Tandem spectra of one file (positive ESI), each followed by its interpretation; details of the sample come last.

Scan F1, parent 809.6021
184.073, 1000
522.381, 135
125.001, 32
Ion C42H86N2O10P+, likely [M+NH4]+ of C42H82NO10P; structure open. Class: Glycerophospholipids. Estimated probability 0.91. Retention time: 21.8 min.

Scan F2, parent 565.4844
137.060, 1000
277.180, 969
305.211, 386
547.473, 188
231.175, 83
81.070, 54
Level 4: C35H65O5+. Retention time: 22.0 min.
Peak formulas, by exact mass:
547.473: C35H63O4+ loss of H2O
305.211: C19H29O3+
277.180: C17H25O3+
231.175: C16H23O+
137.060: C8H9O2+
81.070: C6H9+

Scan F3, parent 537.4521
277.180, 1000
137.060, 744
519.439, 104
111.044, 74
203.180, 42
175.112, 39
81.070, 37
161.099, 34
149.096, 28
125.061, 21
Level 4: C33H61O5+. Retention time: 21.0 min.
Peak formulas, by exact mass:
519.439: C33H59O4+ loss of H2O
277.180: C17H25O3+
203.180: C15H23+
137.060: C8H9O2+
111.044: C6H7O2+

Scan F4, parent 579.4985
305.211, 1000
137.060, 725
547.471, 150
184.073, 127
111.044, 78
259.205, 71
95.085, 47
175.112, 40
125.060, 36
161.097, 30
Level 4: C36H67O5+. Retention time: 23.6 min.
Peak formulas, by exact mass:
547.471: C35H63O4+ loss of CH4O
305.211: C19H29O3+
259.205: C18H27O+
137.060: C8H9O2+
111.044: C6H7O2+
95.085: C7H11+

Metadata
Source: Orbicella faveolata
Acquired on: impact II
Preparation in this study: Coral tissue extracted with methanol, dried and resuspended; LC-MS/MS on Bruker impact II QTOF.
Sample metadata: treatment: amoxicillin and epoxy; health: healthy (SCTLD absent); time: Fall; setting: ECA; material: coral tissue extract
Title: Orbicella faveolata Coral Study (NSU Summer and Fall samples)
